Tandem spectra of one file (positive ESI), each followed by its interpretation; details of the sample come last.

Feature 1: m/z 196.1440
[[95.060, 100] "C5H7N2+"|[96.063, 14]|[100.074, 44] "C5H10NO+ (C5H8N2 lost)"|[108.042, 4]|[108.067, 5]|[112.088, 36] "C5H10N3+ (C5H8O lost)"|[114.090, 6]|[122.037, 7]|[135.049, 8]|[135.086, 9]|[137.039, 4]|[138.068, 6]|[139.085, 6]|[139.122, 8] "C8H15N2+ (C2H3NO lost)"|[151.121, 6] "C9H15N2+ (CH3NO lost)"|[154.069, 4]|[165.075, 7]|[165.100, 5]|[167.065, 6]|[170.111, 4]|[178.075, 4]|[194.115, 6]]
Ion C10H18N3O+, likely [M+H]+ of C10H17N3O; structure open. Eluted at 38 s.
Structure candidates for C10H17N3O [M+H]+, most likely first: histamine-C5:0, CCCCC(=O)NCCc1ncc[nH]1 22% | N-[2-(1H-imidazol-4-yl)ethyl]-3-methylbutanamide, CC(C)CC(=O)NCCc1c[nH]cn1 7% | none of these 71%

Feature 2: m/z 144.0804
[[102.047, 3]|[103.056, 17]|[104.060, 4]|[113.032, 3]|[115.026, 2]|[115.053, 62] "C9H7+ (CH3N lost)"|[116.056, 17]|[117.057, 50]|[118.041, 3]|[118.064, 16] "C8H8N+ (C2H2 lost)"|[126.049, 2]|[127.052, 12]|[128.045, 5]|[129.057, 2]|[131.009, 2]|[133.165, 2]|[134.059, 2]|[142.038, 3]|[142.063, 12]|[144.080, 100] "precursor"]
The ion is C10H10N+. Likely class: Indoles and derivatives. Eluted at 74 s.

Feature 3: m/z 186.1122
[[98.096, 21] "C6H12N+ (C3H4O3 lost)"|[109.062, 6]|[126.091, 100] "C7H12NO+ (C2H4O2 lost)"|[127.089, 9]|[132.081, 6] "C9H10N+ (3 H2O lost)"|[136.045, 4]|[140.106, 6] "C8H14NO+ (CH2O2 lost)"|[144.037, 5]|[145.084, 6] "C7H13O3+ (C2H3N lost)"|[146.009, 4]|[146.063, 4]|[146.084, 4]|[158.061, 5]|[159.109, 5]|[165.140, 5]|[170.053, 4]|[170.087, 5]|[171.043, 4]|[171.064, 4]|[172.102, 4]|[184.089, 13]|[186.113, 13] "precursor"]
Ion C9H16NO3+, likely [M+H]+ of C9H15NO3; structure open. Eluted at 172 s.

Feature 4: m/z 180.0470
[[104.051, 3]|[110.062, 2]|[117.056, 31]|[118.057, 2]|[121.008, 3]|[132.033, 3]|[147.984, 4]|[148.021, 100] "C8H6NS+ (CH4O lost)"|[149.024, 8]|[150.014, 5]|[163.045, 46]|[164.047, 6]|[165.026, 11]]
Ion C9H10NOS+, likely [M+H]+ of C9H9NOS; structure open. Eluted at 160 s.
Structure candidates for C9H9NOS [M+H]+, most likely first: 3-methylsulfinyl-1H-indole, CS(=O)c1c[nH]c2ccccc12 16% | none of these 84%

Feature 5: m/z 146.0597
[[96.085, 5]|[99.101, 5]|[117.057, 63]|[118.064, 100] "C8H8N+ (CO lost)"|[119.070, 17]|[128.050, 6] "C9H6N+ (H2O lost)"|[132.050, 4]]
The ion is C9H8NO+. Eluted at 188 s.

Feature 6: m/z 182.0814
[[95.048, 8] "C6H7O+ (C3H5NO2 lost)"|[103.056, 6]|[108.060, 6]|[108.081, 100] "C7H10N+ (C2H2O3 lost)"|[109.083, 7]|[119.051, 9]|[121.012, 5]|[121.044, 9]|[121.080, 8]|[135.046, 9]|[135.097, 6]|[136.074, 79] "C8H10NO+ (CH2O2 lost)"|[146.059, 7] "C9H8NO+ (2 H2O lost)"|[147.021, 6]|[147.045, 6] "C9H7O2+ (H2O + NH3 lost)"|[149.023, 18]|[149.048, 25]|[150.046, 6]|[163.038, 13]|[164.072, 86] "C9H10NO2+ (H2O lost)"|[165.079, 6]|[180.149, 7]]
Ion C9H12NO3+, likely [M+H]+ of C9H11NO3; structure open. Eluted at 185 s.

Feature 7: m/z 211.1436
[[98.060, 3]|[114.089, 3]|[138.128, 9] "C9H16N+ (C2H3NO2 lost)"|[140.073, 2]|[152.071, 100] "C8H10NO2+ (C3H9N lost)"|[153.072, 12]|[154.073, 12]|[155.077, 3]|[155.158, 3]|[183.147, 7] "C10H19N2O+ (CO lost)"|[193.133, 2]|[194.117, 5] "C11H16NO2+ (NH3 lost)"|[211.144, 13] "precursor"]
Ion C11H19N2O2+, likely [M+H]+ of C11H18N2O2; structure open. Eluted at 165 s.

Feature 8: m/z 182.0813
[[96.068, 7]|[108.082, 8] "C7H10N+ (C2H2O3 lost)"|[109.084, 6]|[114.053, 5]|[122.035, 8]|[122.084, 7]|[123.068, 5]|[125.074, 7]|[126.056, 8] "C6H8NO2+ (C3H4O lost)"|[135.089, 17]|[136.075, 100] "C8H10NO+ (CH2O2 lost)"|[137.081, 18]|[139.030, 8]|[140.062, 8]|[143.083, 5]|[150.091, 7]|[155.072, 5]|[164.067, 6]|[165.056, 8]]
Ion C9H12NO3+, likely [M+H]+ of C9H11NO3; structure open. Eluted at 142 s.

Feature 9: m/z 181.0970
[[108.080, 38] "C7H10N+ (C2H3NO2 lost)"|[110.062, 5]|[119.046, 8]|[119.066, 7]|[121.028, 7] "C7H5O2+ (C2H8N2 lost)"|[121.057, 8]|[126.078, 6]|[133.028, 7]|[135.042, 6]|[135.096, 9]|[136.075, 62] "C8H10NO+ (CH3NO lost)"|[137.079, 8]|[148.027, 8]|[148.041, 13]|[149.023, 23]|[149.047, 12]|[150.017, 6]|[163.039, 15]|[164.071, 100] "C9H10NO2+ (NH3 lost)"|[165.072, 6]|[179.119, 8]|[179.157, 14]]
The ion is C9H13N2O2+. Eluted at 183 s.

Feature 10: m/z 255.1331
[[111.044, 3]|[122.060, 17] "C7H8NO+"|[138.055, 26] "C7H8NO2+"|[139.037, 20] "C7H7O3+"|[150.054, 98] "C8H8NO2+"|[151.058, 12]|[166.049, 16] "C8H8NO3+ (C4H11NO lost)"|[167.036, 8]|[177.066, 6] "C9H9N2O2+ (C3H10O2 lost)"|[178.048, 14] "C9H8NO3+ (C3H11NO lost)"|[179.056, 3]|[185.043, 7]|[192.103, 26] "C11H14NO2+ (CH5NO2 lost)"|[193.104, 4]|[196.060, 100] "C9H10NO4+ (C3H9N lost)"|[197.063, 14]|[214.070, 25]|[220.096, 20] "C12H14NO3+ (H2O + NH3 lost)"|[221.100, 4]|[238.105, 23] "C12H16NO4+ (NH3 lost)"|[239.111, 4]|[255.133, 7] "precursor"]
Ion C12H19N2O4+, likely [M+H]+ of C12H18N2O4; structure open. Eluted at 87 s.

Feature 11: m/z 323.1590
[[96.081, 3]|[124.075, 12] "C7H10NO+"|[125.070, 2]|[126.089, 5]|[136.075, 45] "C8H10NO+"|[137.077, 5]|[164.071, 100] "C9H10NO2+"|[165.076, 7]|[182.082, 10] "C9H12NO3+"|[197.131, 3]|[276.169, 3]|[304.166, 2]]
The ion is C16H23N2O5+. Eluted at 186 s.

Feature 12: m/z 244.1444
[[95.060, 100] "C5H7N2+"|[96.062, 9]|[103.051, 5]|[105.070, 54] "C8H9+"|[106.040, 2]|[106.072, 4]|[112.088, 54] "C5H10N3+"|[113.092, 6]|[120.079, 2]|[130.063, 2]|[154.083, 3]|[226.134, 4]|[244.140, 9]]
Ion C14H18N3O+, likely [M+H]+ of C14H17N3O; structure open. Eluted at 133 s.

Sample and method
Source given for the study: animalia
Acquired on: maXis
Preparation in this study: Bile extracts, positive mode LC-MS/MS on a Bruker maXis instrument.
Method: positive mode LC-MS/MS, maXis
Material: bile
Project: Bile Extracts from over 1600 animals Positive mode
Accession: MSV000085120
